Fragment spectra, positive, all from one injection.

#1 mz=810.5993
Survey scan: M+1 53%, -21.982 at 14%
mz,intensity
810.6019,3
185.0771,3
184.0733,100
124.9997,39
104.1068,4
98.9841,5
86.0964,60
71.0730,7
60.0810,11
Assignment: phosphatidylcholine; PC 38:4; C46H84NO8P; [M+H]+. Elutes at 16.1 min. Energy setting: 40.
Peak assignments: 60.0810 C3H10N+ | 86.0964 C5H12N+ | 98.9841 H4O4P+ | 124.9997 C2H6O4P+ | 184.0733 C5H15NO4P+ | 810.6019 C46H85NO8P+ (precursor)

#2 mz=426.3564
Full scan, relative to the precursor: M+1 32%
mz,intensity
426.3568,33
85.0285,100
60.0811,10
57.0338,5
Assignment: Ion formula C25H48NO4+; adduct and structure open. Class: Fatty Acyls. Elutes at 16.1 min. Energy setting: 40.
Peak assignments: 57.0338 C3H5O+ | 60.0811 C3H10N+ | 85.0285 C4H5O2+ | 426.3568 C25H48NO4+ (precursor)

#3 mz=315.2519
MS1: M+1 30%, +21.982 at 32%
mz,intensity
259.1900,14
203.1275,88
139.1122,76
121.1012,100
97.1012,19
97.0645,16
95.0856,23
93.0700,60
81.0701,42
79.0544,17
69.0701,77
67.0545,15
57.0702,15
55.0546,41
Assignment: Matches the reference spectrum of Dibutyl sebacate. Formula C18H34O4, ion [M+H]+, structure C(CCCCC(=O)OCCCC)CCCC(=O)OCCCC. Stereochemistry is not determined. Elutes at 16.1 min. Energy setting: 40.
Peak assignments: 55.0546 C4H7+ | 57.0702 C4H9+ | 67.0545 C5H7+ | 69.0701 C5H9+ | 79.0544 C6H7+ | 81.0701 C6H9+ | 93.0700 C7H9+ | 95.0856 C7H11+ | 97.0645 C6H9O+ | 97.1012 C7H13+ | 121.1012 C9H13+ | 139.1122 C9H15O+ | 203.1275 C10H19O4+ | 259.1900 C14H27O4+ (C4H8 lost)

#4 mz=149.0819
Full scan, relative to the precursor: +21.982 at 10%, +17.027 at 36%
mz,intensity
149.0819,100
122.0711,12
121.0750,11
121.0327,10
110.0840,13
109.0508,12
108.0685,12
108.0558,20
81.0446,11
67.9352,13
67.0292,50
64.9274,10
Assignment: Ion formula C7H9N4+; adduct and structure open. Elutes at 16.1 min. Energy setting: 40.
Peak assignments: 67.0292 C3H3N2+ (C4H6N2 lost) | 81.0446 C4H5N2+ (C3H4N2 lost) | 108.0558 C5H6N3+ (C2H3N lost) | 108.0685 C6H8N2+• | 109.0508 C4H5N4+ (C3H4 lost) | 122.0711 C6H8N3+ (HCN lost) | 149.0819 C7H9N4+ (precursor)

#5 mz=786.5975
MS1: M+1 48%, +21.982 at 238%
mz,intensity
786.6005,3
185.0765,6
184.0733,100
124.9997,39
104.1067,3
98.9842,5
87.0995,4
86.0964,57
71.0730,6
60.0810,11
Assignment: Lipid: PC 36:2 (C44H84NO8P, [M+H]+). Sum composition; the individual chains are not resolved. Elutes at 16.2 min. Energy setting: 40.
Peak assignments: 60.0810 C3H10N+ | 86.0964 C5H12N+ | 98.9842 H4O4P+ | 124.9997 C2H6O4P+ | 184.0733 C5H15NO4P+ | 786.6005 C44H85NO8P+ (precursor)

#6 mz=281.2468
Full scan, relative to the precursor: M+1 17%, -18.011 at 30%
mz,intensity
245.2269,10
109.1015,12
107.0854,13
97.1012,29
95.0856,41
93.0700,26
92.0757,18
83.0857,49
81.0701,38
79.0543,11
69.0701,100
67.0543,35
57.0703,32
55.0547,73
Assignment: Ion formula C18H33O2+; adduct and structure open. Class: Fatty Acyls. Elutes at 16.2 min. Energy setting: 40.
Peak assignments: 55.0547 C4H7+ | 57.0703 C4H9+ | 67.0543 C5H7+ | 69.0701 C5H9+ | 79.0543 C6H7+ | 81.0701 C6H9+ | 83.0857 C6H11+ | 93.0700 C7H9+ | 95.0856 C7H11+ | 97.1012 C7H13+ | 107.0854 C8H11+ | 109.1015 C8H13+ | 245.2269 C18H29+ (2 H2O lost)

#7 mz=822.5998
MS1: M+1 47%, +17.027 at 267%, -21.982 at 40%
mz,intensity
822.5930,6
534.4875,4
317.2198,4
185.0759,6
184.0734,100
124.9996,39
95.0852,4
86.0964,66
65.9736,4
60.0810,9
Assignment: Ion formula C47H85NO8P+; adduct and structure open. Elutes at 16.3 min. Energy setting: 40.
Peak assignments: 60.0810 C3H10N+ | 86.0964 C5H12N+ | 124.9996 C2H6O4P+ | 184.0734 C5H15NO4P+ | 534.4875 C34H64NO3+ | 822.5930 C47H85NO8P+ (precursor)

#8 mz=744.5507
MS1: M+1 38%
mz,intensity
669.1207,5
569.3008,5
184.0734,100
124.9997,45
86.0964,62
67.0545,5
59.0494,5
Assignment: Ion formula C41H79NO8P+; adduct and structure open. Class: Glycerophospholipids. Elutes at 16.3 min. Energy setting: 40.
Peak assignments: 59.0494 C3H7O+ | 67.0545 C5H7+ | 86.0964 C5H12N+ | 124.9997 C2H6O4P+ | 184.0734 C5H15NO4P+

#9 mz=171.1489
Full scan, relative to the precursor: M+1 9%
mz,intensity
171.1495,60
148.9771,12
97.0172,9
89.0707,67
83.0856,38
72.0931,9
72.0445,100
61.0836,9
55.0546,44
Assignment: Likely formula C9H18N2O ([M+H]+, ion C9H19N2O+). Elutes at 16.4 min. Energy setting: 40.
Chance of each structure for C9H18N2O [M+H]+: 3-Cyclohexyl-1,1-dimethylurea, CN(C)C(=O)NC1CCCCC1 (0.27) | something else (0.73)
Peak assignments: 55.0546 C4H7+ | 72.0445 C3H6NO+ (C6H13N lost) | 83.0856 C6H11+ (C3H8N2O lost) | 89.0707 C3H9N2O+ (C6H10 lost) | 171.1495 C9H19N2O+ (precursor)

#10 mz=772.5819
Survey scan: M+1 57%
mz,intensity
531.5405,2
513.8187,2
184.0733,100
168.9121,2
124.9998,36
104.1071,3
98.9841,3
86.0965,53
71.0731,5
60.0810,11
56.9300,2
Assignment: Ion formula C43H83NO8P+; adduct and structure open. Elutes at 16.4 min. Energy setting: 40.
Peak assignments: 60.0810 C3H10N+ | 86.0965 C5H12N+ | 124.9998 C2H6O4P+ | 184.0733 C5H15NO4P+

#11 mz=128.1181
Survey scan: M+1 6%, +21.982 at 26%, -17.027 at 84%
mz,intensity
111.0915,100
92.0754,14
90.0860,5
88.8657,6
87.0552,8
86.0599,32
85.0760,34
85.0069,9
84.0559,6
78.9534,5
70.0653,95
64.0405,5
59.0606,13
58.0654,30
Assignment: Likely formula C6H13N3 ([M+H]+, ion C6H14N3+). Elutes at 16.4 min. Energy setting: 40.
Chance of each structure for C6H13N3 [M+H]+: 2-(2-methyl-4,5-dihydroimidazol-1-yl)ethanamine, CC1=NCCN1CCN (0.23) | (2-methyl-1,4,5,6-tetrahydropyrimidin-6-yl)methanamine, CC1=NCCC(CN)N1 (0.06) | 2,6-dimethyl-1,4,5,6-tetrahydropyrimidin-4-amine, CC1=NC(N)CC(C)N1 (0.04) | something else (0.67)
Peak assignments: 58.0654 C3H8N+ (C3H6N2 lost) | 59.0606 C2H7N2+ (C4H7N lost) | 70.0653 C4H8N+ (C2H6N2 lost) | 84.0559 C3H6N3+ (C3H8 lost) | 85.0760 C4H9N2+ (C2H5N lost) | 111.0915 C6H11N2+ (NH3 lost)

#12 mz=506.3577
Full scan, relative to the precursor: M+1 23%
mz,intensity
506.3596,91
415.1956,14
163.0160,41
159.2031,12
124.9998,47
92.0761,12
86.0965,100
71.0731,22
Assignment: Ion formula C26H53NO6P+; adduct and structure open. Class: Glycerophospholipids. Elutes at 16.5 min. Energy setting: 40.
Peak assignments: 86.0965 C5H12N+ | 124.9998 C2H6O4P+ | 163.0160 C5H8O4P+ | 506.3596 C26H53NO6P+ (precursor)

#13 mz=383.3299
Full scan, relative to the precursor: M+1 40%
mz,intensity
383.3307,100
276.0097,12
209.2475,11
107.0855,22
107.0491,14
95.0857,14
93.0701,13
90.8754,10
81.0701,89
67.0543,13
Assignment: Ion formula C27H43O+; adduct and structure open. Elutes at 16.5 min. Energy setting: 40.
Peak assignments: 67.0543 C5H7+ | 81.0701 C6H9+ | 93.0701 C7H9+ | 95.0857 C7H11+ | 107.0491 C7H7O+ | 107.0855 C8H11+ | 383.3307 C27H43O+ (precursor)

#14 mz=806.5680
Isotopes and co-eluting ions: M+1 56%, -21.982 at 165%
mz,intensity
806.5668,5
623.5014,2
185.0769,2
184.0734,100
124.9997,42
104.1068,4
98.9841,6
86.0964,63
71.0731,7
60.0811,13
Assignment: [M+H]+ of PC 38:6, C46H80NO8P. Elutes at 16.6 min. Energy setting: 40.
Peak assignments: 60.0811 C3H10N+ | 86.0964 C5H12N+ | 98.9841 H4O4P+ | 124.9997 C2H6O4P+ | 184.0734 C5H15NO4P+ | 806.5668 C46H81NO8P+ (precursor)

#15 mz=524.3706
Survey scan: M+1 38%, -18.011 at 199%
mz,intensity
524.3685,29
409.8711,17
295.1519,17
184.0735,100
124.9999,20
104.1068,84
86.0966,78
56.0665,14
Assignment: Lipid: LPC 18:0 (C26H54NO7P, [M+H]+). The spectrum gives chain length, not branching or attachment site. Elutes at 16.6 min. Energy setting: 40.
Peak assignments: 86.0966 C5H12N+ | 104.1068 C5H14NO+ | 124.9999 C2H6O4P+ | 184.0735 C5H15NO4P+ | 524.3685 C26H55NO7P+ (precursor)

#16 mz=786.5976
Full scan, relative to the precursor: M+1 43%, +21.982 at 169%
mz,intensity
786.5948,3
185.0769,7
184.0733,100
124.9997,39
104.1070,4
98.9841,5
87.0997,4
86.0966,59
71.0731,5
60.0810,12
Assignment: PC 36:2, C44H84NO8P, [M+H]+; phosphatidylcholine by its class-specific fragments. Only the total of carbons and double bonds is known. Elutes at 16.7 min. Energy setting: 40.
Peak assignments: 60.0810 C3H10N+ | 86.0966 C5H12N+ | 98.9841 H4O4P+ | 124.9997 C2H6O4P+ | 184.0733 C5H15NO4P+ | 786.5948 C44H85NO8P+ (precursor)

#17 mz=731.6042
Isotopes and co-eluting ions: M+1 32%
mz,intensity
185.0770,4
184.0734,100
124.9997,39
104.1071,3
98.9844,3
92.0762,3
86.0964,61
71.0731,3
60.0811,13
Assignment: Level 3: SM 36:1;O2 | C41H83N2O6P | [M+H]+. Elutes at 16.7 min. Energy setting: 40.
Peak assignments: 60.0811 C3H10N+ | 86.0964 C5H12N+ | 124.9997 C2H6O4P+ | 184.0734 C5H15NO4P+

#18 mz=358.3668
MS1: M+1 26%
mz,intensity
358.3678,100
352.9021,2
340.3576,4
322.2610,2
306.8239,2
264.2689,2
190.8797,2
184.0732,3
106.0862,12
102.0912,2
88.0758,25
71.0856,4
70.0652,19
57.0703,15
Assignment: Ion formula C22H48NO2+; adduct and structure open. Elutes at 16.7 min. Energy setting: 40.
Peak assignments: 57.0703 C4H9+ | 71.0856 C5H11+ | 340.3576 C22H46NO+ (H2O lost) | 358.3678 C22H48NO2+ (precursor)

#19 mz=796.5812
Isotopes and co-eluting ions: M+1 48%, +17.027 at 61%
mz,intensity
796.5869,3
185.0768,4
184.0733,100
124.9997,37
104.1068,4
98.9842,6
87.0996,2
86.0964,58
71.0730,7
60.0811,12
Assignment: Ion formula C45H83NO8P+; adduct and structure open. Class: Glycerophospholipids. Elutes at 16.7 min. Energy setting: 40.
Peak assignments: 60.0811 C3H10N+ | 86.0964 C5H12N+ | 98.9842 H4O4P+ | 104.1068 C5H14NO+ | 124.9997 C2H6O4P+ | 184.0733 C5H15NO4P+ | 796.5869 C45H83NO8P+ (precursor)

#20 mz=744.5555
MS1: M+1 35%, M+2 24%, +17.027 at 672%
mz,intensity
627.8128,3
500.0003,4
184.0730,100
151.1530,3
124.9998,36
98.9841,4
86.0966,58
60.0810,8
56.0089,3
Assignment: Ion formula C41H79NO8P+; adduct and structure open. Class: Glycerophospholipids. Elutes at 16.7 min. Energy setting: 40.
Peak assignments: 60.0810 C3H10N+ | 86.0966 C5H12N+ | 98.9841 H4O4P+ | 124.9998 C2H6O4P+ | 184.0730 C5H15NO4P+

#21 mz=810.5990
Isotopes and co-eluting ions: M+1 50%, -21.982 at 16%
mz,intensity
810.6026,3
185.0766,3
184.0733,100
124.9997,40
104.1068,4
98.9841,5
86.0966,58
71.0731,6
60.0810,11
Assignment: Fragments are those of a phosphatidylcholine. Mass fits PC 38:4, C46H84NO8P, as [M+H]+. Only the total of carbons and double bonds is known. Elutes at 16.8 min. Energy setting: 40.
Peak assignments: 60.0810 C3H10N+ | 86.0966 C5H12N+ | 98.9841 H4O4P+ | 124.9997 C2H6O4P+ | 184.0733 C5H15NO4P+ | 810.6026 C46H85NO8P+ (precursor)

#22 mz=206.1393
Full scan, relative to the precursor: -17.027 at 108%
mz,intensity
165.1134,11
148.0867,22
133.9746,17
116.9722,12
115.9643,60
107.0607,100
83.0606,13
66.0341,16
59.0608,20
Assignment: Ion formula C10H16N5+; adduct and structure open. Elutes at 16.8 min. Energy setting: 40.
Peak assignments: 59.0608 C2H7N2+ | 66.0341 C4H4N+ | 83.0606 C4H7N2+ | 107.0607 C6H7N2+ (C4H9N3 lost) | 148.0867 C8H10N3+ (C2H6N2 lost) | 165.1134 C8H13N4+ (C2H3N lost)

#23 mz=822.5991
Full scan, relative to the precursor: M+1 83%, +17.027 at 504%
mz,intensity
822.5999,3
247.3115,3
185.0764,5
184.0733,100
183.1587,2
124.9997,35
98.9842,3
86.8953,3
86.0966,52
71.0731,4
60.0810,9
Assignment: Ion formula C47H85NO8P+; adduct and structure open. Elutes at 16.8 min. Energy setting: 40.
Peak assignments: 60.0810 C3H10N+ | 86.0966 C5H12N+ | 124.9997 C2H6O4P+ | 184.0733 C5H15NO4P+ | 822.5999 C47H85NO8P+ (precursor)

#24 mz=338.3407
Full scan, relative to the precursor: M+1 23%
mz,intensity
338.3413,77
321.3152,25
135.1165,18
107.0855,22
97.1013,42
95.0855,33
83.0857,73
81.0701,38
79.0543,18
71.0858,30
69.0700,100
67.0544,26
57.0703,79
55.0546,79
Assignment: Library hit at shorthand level: FA 22:1 amide | C22H43NO | [M+H]+. The chain is known only by its carbons and double bonds. Elutes at 16.9 min. Energy setting: 40.
Peak assignments: 55.0546 C4H7+ | 57.0703 C4H9+ | 67.0544 C5H7+ | 69.0700 C5H9+ | 71.0858 C5H11+ | 79.0543 C6H7+ | 81.0701 C6H9+ | 83.0857 C6H11+ | 95.0855 C7H11+ | 97.1013 C7H13+ | 107.0855 C8H11+ | 135.1165 C10H15+ | 321.3152 C22H41O+ (NH3 lost) | 338.3413 C22H44NO+ (precursor)

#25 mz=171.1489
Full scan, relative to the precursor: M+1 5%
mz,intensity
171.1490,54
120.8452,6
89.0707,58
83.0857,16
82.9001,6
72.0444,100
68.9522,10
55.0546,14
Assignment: Likely formula C9H18N2O ([M+H]+, ion C9H19N2O+). Elutes at 16.9 min. Energy setting: 40.
Chance of each structure for C9H18N2O [M+H]+: 3-Cyclohexyl-1,1-dimethylurea, CN(C)C(=O)NC1CCCCC1 (0.28) | something else (0.72)
Peak assignments: 55.0546 C4H7+ | 72.0444 C3H6NO+ (C6H13N lost) | 83.0857 C6H11+ (C3H8N2O lost) | 89.0707 C3H9N2O+ (C6H10 lost) | 171.1490 C9H19N2O+ (precursor)

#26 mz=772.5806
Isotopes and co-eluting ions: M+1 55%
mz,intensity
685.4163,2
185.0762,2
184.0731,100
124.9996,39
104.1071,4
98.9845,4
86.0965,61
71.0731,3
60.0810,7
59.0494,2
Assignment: Ion formula C43H83NO8P+; adduct and structure open. Class: Glycerophospholipids. Elutes at 16.9 min. Energy setting: 40.
Peak assignments: 60.0810 C3H10N+ | 86.0965 C5H12N+ | 124.9996 C2H6O4P+ | 184.0731 C5H15NO4P+

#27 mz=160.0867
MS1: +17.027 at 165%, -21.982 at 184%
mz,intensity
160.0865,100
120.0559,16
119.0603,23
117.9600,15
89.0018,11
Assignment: Ion formula C9H10N3+; adduct and structure open. Elutes at 16.9 min. Energy setting: 40.
Peak assignments: 119.0603 C7H7N2+ (C2H3N lost) | 120.0559 C6H6N3+ (C3H4 lost) | 160.0865 C9H10N3+ (precursor)

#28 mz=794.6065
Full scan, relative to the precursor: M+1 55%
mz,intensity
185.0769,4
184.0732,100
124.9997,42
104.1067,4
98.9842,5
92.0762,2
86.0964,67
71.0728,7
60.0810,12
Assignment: Lipid: PC O-38:5 (C46H84NO7P, [M+H]+). Only the total of carbons and double bonds is known. Elutes at 17.0 min. Energy setting: 40.
Peak assignments: 60.0810 C3H10N+ | 86.0964 C5H12N+ | 98.9842 H4O4P+ | 104.1067 C5H14NO+ | 124.9997 C2H6O4P+ | 184.0732 C5H15NO4P+

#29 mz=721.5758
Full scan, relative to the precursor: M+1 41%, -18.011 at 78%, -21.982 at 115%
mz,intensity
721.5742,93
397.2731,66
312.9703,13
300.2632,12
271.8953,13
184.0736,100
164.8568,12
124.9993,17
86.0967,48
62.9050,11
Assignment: No confident match or formula. Elutes at 17.0 min. Energy setting: 40.

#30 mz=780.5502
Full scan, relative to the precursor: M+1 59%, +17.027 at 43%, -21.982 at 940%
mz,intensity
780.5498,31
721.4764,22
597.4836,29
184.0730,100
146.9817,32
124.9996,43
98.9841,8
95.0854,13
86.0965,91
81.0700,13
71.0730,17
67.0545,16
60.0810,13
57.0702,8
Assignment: Ion formula C42H80NNaO8P+; adduct and structure open. Another ion of the same compound would help confirm this. Elutes at 17.0 min. Energy setting: 40.
Peak assignments: 57.0702 C4H9+ | 60.0810 C3H10N+ | 67.0545 C5H7+ | 81.0700 C6H9+ | 86.0965 C5H12N+ | 95.0854 C7H11+ | 146.9817 C2H5NaO4P+ | 721.4764 C39H71NaO8P+ (C3H9N lost) | 780.5498 C42H80NNaO8P+ (precursor)

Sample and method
Organism: Canis lupus familiaris
Acquired on: Thermo Q Exactive Orbitrap
Sample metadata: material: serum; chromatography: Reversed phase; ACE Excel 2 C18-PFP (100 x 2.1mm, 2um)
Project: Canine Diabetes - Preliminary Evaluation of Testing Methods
